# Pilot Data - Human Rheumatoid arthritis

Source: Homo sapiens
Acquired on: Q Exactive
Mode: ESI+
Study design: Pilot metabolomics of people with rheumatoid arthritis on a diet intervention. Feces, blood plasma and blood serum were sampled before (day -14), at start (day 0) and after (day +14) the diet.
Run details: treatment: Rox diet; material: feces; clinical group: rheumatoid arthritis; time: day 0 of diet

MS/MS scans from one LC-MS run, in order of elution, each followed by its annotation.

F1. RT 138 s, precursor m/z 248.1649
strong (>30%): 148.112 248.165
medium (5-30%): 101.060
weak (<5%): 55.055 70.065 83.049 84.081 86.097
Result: The ion is C15H22NO2+.
Peak formulas, by exact mass: 248.165: precursor; 148.112: C10H14N+ (loss of C5H8O2); 101.060: C5H9O2+ (loss of C10H13N); 86.097: C5H12N+ (loss of C10H10O2); 84.081: C5H10N+ (loss of C10H12O2); 83.049: C5H7O+ (loss of C10H15NO); 70.065: C4H8N+ (loss of C11H14O2); 55.055: C4H7+ (loss of C11H15NO2)

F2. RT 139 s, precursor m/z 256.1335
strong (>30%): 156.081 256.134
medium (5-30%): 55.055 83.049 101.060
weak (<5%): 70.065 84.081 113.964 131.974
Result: C16H18NO2+; most likely C16H18NO2 as [M]+. No structure assigned. Class: Pyridines and derivatives.
Candidates for C16H18NO2 [M]+, with the chance of each: O=C(O)CCCC[n+]1ccc(-c2ccccc2)cc1 (in silico) 0.18; other 0.82
Peak formulas, by exact mass: 256.134: precursor; 156.081: C11H10N+ (loss of C5H8O2); 101.060: C5H9O2+ (loss of C11H9N); 84.081: C5H10N+ (loss of C11H8O2); 83.049: C5H7O+ (loss of C11H11NO); 70.065: C4H8N+ (loss of C12H10O2); 55.055: C4H7+

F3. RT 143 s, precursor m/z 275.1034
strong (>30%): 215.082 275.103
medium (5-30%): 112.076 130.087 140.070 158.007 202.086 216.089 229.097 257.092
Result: The ion is C14H15N2O4+.
Peak formulas, by exact mass: 275.103: precursor; 257.092: C14H13N2O3+ (loss of H2O); 229.097: C13H13N2O2+ (loss of CH2O2); 216.089: C12H12N2O2+•; 215.082: C12H11N2O2+ (loss of C2H4O2); 202.086: C12H12NO2+ (loss of C2H3NO2); 140.070: C7H10NO2+ (loss of C7H5NO2); 112.076: C6H10NO+ (loss of C8H5NO3)

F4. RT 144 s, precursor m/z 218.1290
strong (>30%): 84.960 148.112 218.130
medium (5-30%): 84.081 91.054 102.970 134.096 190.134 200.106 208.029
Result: C12H16N3O+; most likely C12H15N3O as [M+H]+. No structure assigned.
Peak formulas, by exact mass: 218.130: precursor; 190.134: C11H16N3+ (loss of CO); 148.112: C10H14N+ (loss of C2H2N2O); 134.096: C9H12N+ (loss of C3H4N2O); 91.054: C7H7+ (loss of C5H9N3O); 84.081: C5H10N+ (loss of C7H6N2O)

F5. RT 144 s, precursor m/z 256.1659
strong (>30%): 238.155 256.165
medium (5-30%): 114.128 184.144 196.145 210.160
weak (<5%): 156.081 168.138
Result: C12H22N3O3+; most likely C12H21N3O3 as [M+H]+. No structure assigned. Class: Carboxylic acids and derivatives.
Peak formulas, by exact mass: 256.165: precursor; 238.155: C12H20N3O2+ (loss of H2O); 210.160: C11H20N3O+ (loss of CH2O2); 196.145: C10H18N3O+ (loss of C2H4O2); 184.144: C9H18N3O+ (loss of C3H4O2); 168.138: C10H18NO+ (loss of C2H4N2O2); 156.081: C11H10N+ (loss of CH12N2O3); 114.128: C7H16N+ (loss of C5H6N2O3)

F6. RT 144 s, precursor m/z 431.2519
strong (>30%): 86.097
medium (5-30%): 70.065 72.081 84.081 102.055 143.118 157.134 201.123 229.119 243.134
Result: C19H35N4O7+; most likely C19H34N4O7 as [M+H]+. No structure assigned.
Peak formulas, by exact mass: 243.134: C11H19N2O4+ (loss of C8H16N2O3); 229.119: C10H17N2O4+; 201.123: C9H17N2O3+; 157.134: C8H17N2O+; 143.118: C7H15N2O+; 102.055: C4H8NO2+; 86.097: C5H12N+; 84.081: C5H10N+; 72.081: C4H10N+; 70.065: C4H8N+

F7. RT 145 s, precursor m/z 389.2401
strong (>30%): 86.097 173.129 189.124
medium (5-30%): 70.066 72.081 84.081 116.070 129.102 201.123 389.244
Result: C17H33N4O6+; most likely C17H32N4O6 as [M+H]+. No structure assigned. Class: Polypeptides.
Peak formulas, by exact mass: 201.123: C9H17N2O3+ (loss of C8H16N2O3); 189.124: C8H17N2O3+; 173.129: C8H17N2O2+; 129.102: C6H13N2O+; 116.070: C5H10NO2+; 86.097: C5H12N+; 84.081: C5H10N+; 72.081: C4H10N+; 70.066: C4H8N+

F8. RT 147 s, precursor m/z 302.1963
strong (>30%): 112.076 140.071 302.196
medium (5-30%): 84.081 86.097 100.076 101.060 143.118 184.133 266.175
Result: C15H28NO5+; most likely C15H27NO5 as [M+H]+. No structure assigned.
Peak formulas, by exact mass: 302.196: precursor; 266.175: C15H24NO3+ (loss of 2 H2O); 184.133: C10H18NO2+ (loss of C5H10O3); 140.071: C7H10NO2+ (loss of C8H18O3); 112.076: C6H10NO+ (loss of C9H18O4); 101.060: C5H9O2+; 100.076: C5H10NO+; 86.097: C5H12N+; 84.081: C5H10N+

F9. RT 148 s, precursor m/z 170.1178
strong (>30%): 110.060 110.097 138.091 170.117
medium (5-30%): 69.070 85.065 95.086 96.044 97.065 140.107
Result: The ion is C9H16NO2+.
Peak formulas, by exact mass: 170.117: precursor; 140.107: C8H14NO+ (loss of CH2O); 138.091: C8H12NO+ (loss of CH4O); 110.097: C7H12N+ (loss of C2H4O2); 110.060: C6H8NO+ (loss of C3H8O); 97.065: C6H9O+ (loss of C3H7NO); 96.044: C5H6NO+ (loss of C4H10O); 95.086: C7H11+ (loss of C2H5NO2); 85.065: C5H9O+ (loss of C4H7NO); 69.070: C5H9+ (loss of C4H7NO2)

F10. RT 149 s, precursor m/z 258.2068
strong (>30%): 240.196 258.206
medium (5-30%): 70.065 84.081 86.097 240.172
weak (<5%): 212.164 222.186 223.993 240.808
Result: C14H28NO3+; most likely C14H27NO3 as [M+H]+. No structure assigned.
Candidates for C14H27NO3 [M+H]+, with the chance of each: CC1NC(CCCCCCCC(=O)O)CCC1O 0.12; other 0.88
Peak formulas, by exact mass: 258.206: precursor; 240.196: C14H26NO2+ (loss of H2O); 222.186: C14H24NO+ (loss of 2 H2O); 212.164: C12H22NO2+ (loss of C2H6O); 86.097: C5H12N+ (loss of C9H16O3); 84.081: C5H10N+ (loss of C9H18O3); 70.065: C4H8N+ (loss of C10H20O3)

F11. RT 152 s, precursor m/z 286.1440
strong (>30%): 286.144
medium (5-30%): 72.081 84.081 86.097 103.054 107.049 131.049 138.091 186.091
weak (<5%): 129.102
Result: Ion formula probably C17H20NO3+.
Candidates, with the chance of each: Aposcopolamine, C=C(C(=O)OC1CC2C3OC3C(C1)N2C)c1ccccc1 as [M+H]+ 0.27; C=C(C(=O)OC1CC2CC(=O)C(C1)N2C)c1ccccc1 as [M+H]+ 0.05; CN1C2CC(OC(=O)C=Cc3ccccc3)CC1C(O)C2O as [M+H-H2O]+ 0.03; other 0.65
Peak formulas, by exact mass: 286.144: precursor; 186.091: C12H12NO+ (loss of C5H8O2); 138.091: C8H12NO+ (loss of C9H8O2); 131.049: C9H7O+ (loss of C8H13NO2); 107.049: C7H7O+ (loss of C10H13NO2); 103.054: C8H7+ (loss of C9H13NO3); 86.097: C5H12N+; 84.081: C5H10N+; 72.081: C4H10N+

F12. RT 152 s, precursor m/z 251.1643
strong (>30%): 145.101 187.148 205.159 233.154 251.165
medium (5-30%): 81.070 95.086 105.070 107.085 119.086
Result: The ion is C15H23O3+.
Peak formulas, by exact mass: 251.165: precursor; 233.154: C15H21O2+ (loss of H2O); 205.159: C14H21O+ (loss of CH2O2); 187.148: C14H19+ (loss of CH2O2 + H2O); 145.101: C11H13+ (loss of C4H10O3); 119.086: C9H11+ (loss of C6H12O3); 107.085: C8H11+ (loss of C7H12O3); 105.070: C8H9+ (loss of C7H14O3); 95.086: C7H11+ (loss of C8H12O3); 81.070: C6H9+ (loss of C9H14O3)

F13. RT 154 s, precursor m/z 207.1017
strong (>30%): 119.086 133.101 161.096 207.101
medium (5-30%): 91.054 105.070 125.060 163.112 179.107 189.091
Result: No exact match. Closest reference: 2-Methyl-3-methoxy-4-phenylbutyric acid, COC(Cc1ccccc1)C(C)C(=O)O ([M+H]+ 209.1172), shifted by -2.0157 (-H2). So [M+H]+ of C12H14O3. The link is tentative.
Peak formulas, by exact mass: 207.101: precursor; 189.091: C12H13O2+ (loss of H2O); 179.107: C11H15O2+ (loss of CO); 163.112: C11H15O+ (loss of CO2); 161.096: C11H13O+ (loss of CH2O2); 133.101: C10H13+ (loss of C2H2O3); 119.086: C9H11+ (loss of C3H4O3); 105.070: C8H9+ (loss of C4H6O3); 91.054: C7H7+ (loss of C5H8O3)

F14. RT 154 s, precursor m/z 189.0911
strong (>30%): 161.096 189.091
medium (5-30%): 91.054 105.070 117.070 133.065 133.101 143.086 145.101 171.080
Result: The ion is C12H13O2+. Co-elutes with F13, which gives this ion as a fragment: possibly formed in the source.
Peak formulas, by exact mass: 189.091: precursor; 171.080: C12H11O+ (loss of H2O); 161.096: C11H13O+ (loss of CO); 145.101: C11H13+ (loss of CO2); 143.086: C11H11+ (loss of CH2O2); 133.101: C10H13+ (loss of C2O2); 133.065: C9H9O+ (loss of C3H4O); 117.070: C9H9+ (loss of C3H4O2); 105.070: C8H9+ (loss of C4H4O2); 91.054: C7H7+ (loss of C5H6O2)

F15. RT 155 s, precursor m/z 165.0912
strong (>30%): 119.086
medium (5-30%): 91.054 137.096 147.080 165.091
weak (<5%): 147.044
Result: The ion is C10H13O2+.
Peak formulas, by exact mass: 165.091: precursor; 147.080: C10H11O+ (loss of H2O); 137.096: C9H13O+ (loss of CO); 119.086: C9H11+ (loss of CH2O2); 91.054: C7H7+ (loss of C3H6O2)

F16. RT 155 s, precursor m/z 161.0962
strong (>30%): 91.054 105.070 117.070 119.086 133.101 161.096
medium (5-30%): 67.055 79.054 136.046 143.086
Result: The ion is C11H13O+. May be an in-source fragment of F13.
Peak formulas, by exact mass: 161.096: precursor; 143.086: C11H11+ (loss of H2O); 133.101: C10H13+ (loss of CO); 119.086: C9H11+ (loss of C2H2O); 117.070: C9H9+ (loss of C2H4O); 105.070: C8H9+ (loss of C3H4O); 91.054: C7H7+ (loss of C4H6O); 79.054: C6H7+ (loss of C5H6O); 67.055: C5H7+ (loss of C6H6O)

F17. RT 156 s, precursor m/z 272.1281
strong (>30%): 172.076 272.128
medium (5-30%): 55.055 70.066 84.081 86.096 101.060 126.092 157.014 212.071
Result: The ion is C16H18NO3+.
Peak formulas, by exact mass: 272.128: precursor; 212.071: C13H10NO2+ (loss of C3H8O); 172.076: C11H10NO+ (loss of C5H8O2); 126.092: C7H12NO+ (loss of C9H6O2); 101.060: C5H9O2+ (loss of C11H9NO); 86.096: C5H12N+ (loss of C11H6O3); 84.081: C5H10N+ (loss of C11H8O3); 70.066: C4H8N+; 55.055: C4H7+

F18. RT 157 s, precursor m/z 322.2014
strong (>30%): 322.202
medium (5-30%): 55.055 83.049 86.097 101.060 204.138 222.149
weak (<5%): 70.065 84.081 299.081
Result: The ion is C18H28NO4+.
Peak formulas, by exact mass: 322.202: precursor; 222.149: C13H20NO2+ (loss of C5H8O2); 204.138: C13H18NO+ (loss of C5H10O3); 101.060: C5H9O2+; 86.097: C5H12N+; 84.081: C5H10N+; 83.049: C5H7O+; 70.065: C4H8N+; 55.055: C4H7+

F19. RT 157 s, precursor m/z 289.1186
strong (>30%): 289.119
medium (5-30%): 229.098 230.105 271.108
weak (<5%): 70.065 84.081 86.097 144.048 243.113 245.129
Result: C15H17N2O4+ fits the precursor and fragments; [M+H]+ of C15H16N2O4. Structure not assigned.
Peak formulas, by exact mass: 289.119: precursor; 271.108: C15H15N2O3+ (loss of H2O); 245.129: C14H17N2O2+ (loss of CO2); 243.113: C14H15N2O2+ (loss of CH2O2); 230.105: C13H14N2O2+•; 229.098: C13H13N2O2+ (loss of C2H4O2); 86.097: C5H12N+; 84.081: C5H10N+; 70.065: C4H8N+

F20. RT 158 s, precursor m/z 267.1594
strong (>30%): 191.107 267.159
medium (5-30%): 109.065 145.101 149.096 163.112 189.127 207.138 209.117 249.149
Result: The ion is C15H23O4+.
Peak formulas, by exact mass: 267.159: precursor; 249.149: C15H21O3+ (loss of H2O); 209.117: C12H17O3+ (loss of C3H6O); 207.138: C13H19O2+ (loss of C2H4O2); 191.107: C12H15O2+ (loss of C3H8O2); 189.127: C13H17O+ (loss of C2H6O3); 163.112: C11H15O+ (loss of C4H8O3); 149.096: C10H13O+ (loss of C5H10O3); 145.101: C11H13+ (loss of C4H10O4); 109.065: C7H9O+ (loss of C8H14O3)

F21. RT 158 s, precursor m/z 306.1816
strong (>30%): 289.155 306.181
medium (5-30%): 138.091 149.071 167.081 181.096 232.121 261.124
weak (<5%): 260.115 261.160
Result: Ion formula probably C16H24N3O3+.
Peak formulas, by exact mass: 306.181: precursor; 289.155: C16H21N2O3+ (loss of NH3); 261.160: C15H21N2O2+ (loss of CH3NO); 261.124: C14H17N2O3+ (loss of C2H7N); 260.115: C14H16N2O3+•; 232.121: C13H16N2O2+•; 167.081: C8H11N2O2+ (loss of C8H13NO); 149.071: C8H9N2O+ (loss of C8H15NO2); 138.091: C8H12NO+ (loss of C8H12N2O2)

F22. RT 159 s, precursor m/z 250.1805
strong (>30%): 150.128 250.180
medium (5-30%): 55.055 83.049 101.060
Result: The ion is C15H24NO2+.
Peak formulas, by exact mass: 250.180: precursor; 150.128: C10H16N+ (loss of C5H8O2); 101.060: C5H9O2+ (loss of C10H15N); 83.049: C5H7O+ (loss of C10H17NO); 55.055: C4H7+ (loss of C11H17NO2)

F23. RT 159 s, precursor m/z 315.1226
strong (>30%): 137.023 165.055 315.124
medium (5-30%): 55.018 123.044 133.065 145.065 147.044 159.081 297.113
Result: The ion is C18H19O5+.
Peak formulas, by exact mass: 315.124: precursor; 297.113: C18H17O4+ (loss of H2O); 165.055: C9H9O3+ (loss of C9H10O2); 159.081: C11H11O+ (loss of C7H8O4); 147.044: C9H7O2+ (loss of C9H12O3); 145.065: C10H9O+ (loss of C8H10O4); 137.023: C7H5O3+ (loss of C11H14O2); 133.065: C9H9O+ (loss of C9H10O4); 123.044: C7H7O2+ (loss of C11H12O3); 55.018: C3H3O+

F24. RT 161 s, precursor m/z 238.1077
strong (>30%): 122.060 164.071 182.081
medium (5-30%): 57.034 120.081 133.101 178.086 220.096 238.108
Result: C12H16NO4+; most likely C12H15NO4 as [M+H]+. No structure assigned.
Candidates for C12H15NO4 [M+H]+, with the chance of each: CCC(=O)Nc1cc(CCC(=O)O)ccc1O (in silico) 0.11; other 0.89
Peak formulas, by exact mass: 238.108: precursor; 220.096: C12H14NO3+ (loss of H2O); 182.081: C9H12NO3+ (loss of C3H4O); 178.086: C10H12NO2+ (loss of C2H4O2); 164.071: C9H10NO2+ (loss of C3H6O2); 133.101: C10H13+ (loss of C2H3NO4); 122.060: C7H8NO+ (loss of C5H8O3); 120.081: C8H10N+ (loss of C4H6O4); 57.034: C3H5O+ (loss of C9H11NO3)

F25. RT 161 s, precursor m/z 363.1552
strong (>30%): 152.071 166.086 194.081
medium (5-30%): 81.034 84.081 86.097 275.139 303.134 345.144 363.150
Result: C18H23N2O6+; most likely C18H22N2O6 as [M+H]+. No structure assigned.
Peak formulas, by exact mass: 345.144: C18H21N2O5+ (loss of H2O); 303.134: C16H19N2O4+ (loss of C2H4O2); 275.139: C15H19N2O3+ (loss of C3H4O3); 194.081: C10H12NO3+ (loss of C8H11NO3); 166.086: C9H12NO2+ (loss of C9H11NO4); 152.071: C8H10NO2+; 86.097: C5H12N+; 84.081: C5H10N+; 81.034: C5H5O+

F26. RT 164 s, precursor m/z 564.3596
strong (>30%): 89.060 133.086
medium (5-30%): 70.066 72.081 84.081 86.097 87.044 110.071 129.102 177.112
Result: The ion is C24H54NO13+. Class: Organooxygen compounds.
Peak formulas, by exact mass: 177.112: C8H17O4+; 133.086: C6H13O3+; 89.060: C4H9O2+; 87.044: C4H7O2+

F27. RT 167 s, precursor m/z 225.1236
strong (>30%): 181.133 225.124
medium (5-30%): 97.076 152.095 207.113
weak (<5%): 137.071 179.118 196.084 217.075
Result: C11H17N2O3+; most likely C11H16N2O3 as [M+H]+. No structure assigned.
Peak formulas, by exact mass: 225.124: precursor; 207.113: C11H15N2O2+ (loss of H2O); 181.133: C10H17N2O+ (loss of CO2); 179.118: C10H15N2O+ (loss of CH2O2); 152.095: C8H12N2O+•; 137.071: C7H9N2O+ (loss of C4H8O2); 97.076: C5H9N2+ (loss of C6H8O3)

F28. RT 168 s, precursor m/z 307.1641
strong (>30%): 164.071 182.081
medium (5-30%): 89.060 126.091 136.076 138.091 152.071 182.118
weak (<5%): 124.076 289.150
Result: The ion is C16H23N2O4+.
Peak formulas, by exact mass: 182.118: C10H16NO2+ (loss of C6H7NO2); 182.081: C9H12NO3+ (loss of C7H11NO); 164.071: C9H10NO2+ (loss of C7H13NO2); 152.071: C8H10NO2+ (loss of C8H13NO2); 138.091: C8H12NO+ (loss of C8H11NO3); 136.076: C8H10NO+ (loss of C8H13NO3); 126.091: C7H12NO+ (loss of C9H11NO3); 124.076: C7H10NO+ (loss of C9H13NO3)

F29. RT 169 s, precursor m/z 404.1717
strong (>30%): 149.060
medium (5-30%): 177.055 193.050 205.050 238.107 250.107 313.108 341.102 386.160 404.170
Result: The ion is C21H26NO7+.
Peak formulas, by exact mass: 404.170: precursor; 386.160: C21H24NO6+ (loss of H2O); 341.102: C19H17O6+ (loss of C2H9NO); 313.108: C18H17O5+ (loss of C3H9NO2); 250.107: C13H16NO4+ (loss of C8H10O3); 238.107: C12H16NO4+ (loss of C9H10O3); 205.050: C11H9O4+ (loss of C10H17NO3); 193.050: C10H9O4+; 177.055: C10H9O3+; 149.060: C9H9O2+

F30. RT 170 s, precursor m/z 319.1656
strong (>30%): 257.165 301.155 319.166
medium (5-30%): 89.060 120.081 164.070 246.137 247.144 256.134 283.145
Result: C17H23N2O4+; most likely C17H22N2O4 as [M+H]+. No structure assigned.
Peak formulas, by exact mass: 319.166: precursor; 301.155: C17H21N2O3+ (loss of H2O); 283.145: C17H19N2O2+ (loss of 2 H2O); 257.165: C16H21N2O+ (loss of CH2O3); 256.134: C16H18NO2+ (loss of CH5NO2); 247.144: C14H19N2O2+ (loss of C3H4O2); 246.137: C14H18N2O2+•; 164.070: C9H10NO2+ (loss of C8H13NO2); 120.081: C8H10N+ (loss of C9H13NO4)

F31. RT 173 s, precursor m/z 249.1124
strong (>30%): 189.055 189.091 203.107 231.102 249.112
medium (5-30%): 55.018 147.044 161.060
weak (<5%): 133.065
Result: The ion is C14H17O4+.
Peak formulas, by exact mass: 249.112: precursor; 231.102: C14H15O3+ (loss of H2O); 203.107: C13H15O2+ (loss of CH2O2); 189.091: C12H13O2+ (loss of C2H4O2); 189.055: C11H9O3+ (loss of C3H8O); 161.060: C10H9O2+ (loss of C4H8O2); 147.044: C9H7O2+ (loss of C5H10O2); 133.065: C9H9O+ (loss of C5H8O3); 55.018: C3H3O+ (loss of C11H14O3)

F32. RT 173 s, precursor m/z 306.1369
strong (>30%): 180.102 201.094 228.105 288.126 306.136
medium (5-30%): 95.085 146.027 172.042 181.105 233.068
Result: C13H24NO5S+; most likely C13H23NO5S as [M+H]+. No structure assigned. Class: Carboxylic acids and derivatives.
Peak formulas, by exact mass: 306.136: precursor; 288.126: C13H22NO4S+ (loss of H2O); 228.105: C11H18NO2S+ (loss of C2H6O3); 201.094: C10H17O2S+ (loss of C3H7NO3); 181.105: C11H17S+ (loss of C2H7NO5); 180.102: C10H14NO2+ (loss of C3H10O3S); 172.042: C7H10NO2S+ (loss of C6H14O3); 146.027: C5H8NO2S+ (loss of C8H16O3); 95.085: C7H11+

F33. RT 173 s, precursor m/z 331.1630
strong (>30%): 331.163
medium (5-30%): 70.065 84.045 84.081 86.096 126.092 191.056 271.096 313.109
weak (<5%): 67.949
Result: The ion is C16H24N2NaO4+. Another ion of the same compound would help confirm this.
Peak formulas, by exact mass: 331.163: precursor; 126.092: C7H12NO+; 86.096: C5H12N+; 84.081: C5H10N+; 84.045: C4H6NO+; 70.065: C4H8N+

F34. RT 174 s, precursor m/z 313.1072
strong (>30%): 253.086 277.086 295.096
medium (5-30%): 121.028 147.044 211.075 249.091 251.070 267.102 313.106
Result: The ion is C18H17O5+.
Peak formulas, by exact mass: 313.106: precursor; 295.096: C18H15O4+ (loss of H2O); 277.086: C18H13O3+ (loss of 2 H2O); 267.102: C17H15O3+ (loss of CH2O2); 253.086: C16H13O3+ (loss of C2H4O2); 251.070: C16H11O3+ (loss of C2H6O2); 249.091: C17H13O2+ (loss of CH2O2 + H2O); 211.075: C14H11O2+ (loss of C4H6O3); 147.044: C9H7O2+ (loss of C9H10O3); 121.028: C7H5O2+ (loss of C11H12O3)

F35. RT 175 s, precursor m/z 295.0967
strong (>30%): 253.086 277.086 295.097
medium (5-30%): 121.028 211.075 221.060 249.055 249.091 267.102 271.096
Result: The ion is C18H15O4+.
Peak formulas, by exact mass: 295.097: precursor; 277.086: C18H13O3+ (loss of H2O); 267.102: C17H15O3+ (loss of CO); 253.086: C16H13O3+ (loss of C2H2O); 249.091: C17H13O2+ (loss of CH2O2); 249.055: C16H9O3+ (loss of C2H6O); 221.060: C15H9O2+ (loss of C3H6O2); 211.075: C14H11O2+ (loss of C4H4O2); 121.028: C7H5O2+ (loss of C11H10O2)

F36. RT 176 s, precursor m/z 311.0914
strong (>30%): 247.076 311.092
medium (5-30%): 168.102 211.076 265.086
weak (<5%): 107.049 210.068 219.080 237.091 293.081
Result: C18H15O5+; most likely C18H14O5 as [M+H]+. No structure assigned.
Peak formulas, by exact mass: 311.092: precursor; 293.081: C18H13O4+ (loss of H2O); 265.086: C17H13O3+ (loss of CH2O2); 247.076: C17H11O2+ (loss of CH2O2 + H2O); 237.091: C16H13O2+ (loss of C2H2O3); 219.080: C16H11O+ (loss of C2H4O4); 211.076: C14H11O2+ (loss of C4H4O3); 107.049: C7H7O+

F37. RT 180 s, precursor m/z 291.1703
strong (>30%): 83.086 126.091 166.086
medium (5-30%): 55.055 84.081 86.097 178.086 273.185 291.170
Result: Ion formula probably C16H23N2O3+.
Peak formulas, by exact mass: 291.170: precursor; 178.086: C10H12NO2+ (loss of C6H11NO); 166.086: C9H12NO2+ (loss of C7H11NO); 126.091: C7H12NO+ (loss of C9H11NO2); 86.097: C5H12N+; 84.081: C5H10N+; 83.086: C6H11+; 55.055: C4H7+

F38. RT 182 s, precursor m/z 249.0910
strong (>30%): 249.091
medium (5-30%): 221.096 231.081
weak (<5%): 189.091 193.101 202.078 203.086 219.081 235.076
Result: C17H13O2+; most likely C17H12O2 as [M+H]+. No structure assigned.
Candidates for C17H12O2 [M+H]+, with the chance of each: 16,17-dihydro-15H-cyclopenta[a]phenanthrene-3,4-dione, O=C1C=Cc2c(ccc3c4c(ccc23)CCC4)C1=O 0.21; 2,6-dihydro-1H-cyclopenta[a]phenanthrene-3,17-dione, O=C1C=C2CC=c3c4c(ccc3=C2CC1)C(=O)C=C4 0.04; other 0.75
Peak formulas, by exact mass: 249.091: precursor; 235.076: C16H11O2+ (loss of CH2); 231.081: C17H11O+ (loss of H2O); 221.096: C16H13O+ (loss of CO); 219.081: C16H11O+ (loss of CH2O); 203.086: C16H11+ (loss of CH2O2); 193.101: C15H13+ (loss of C2O2)
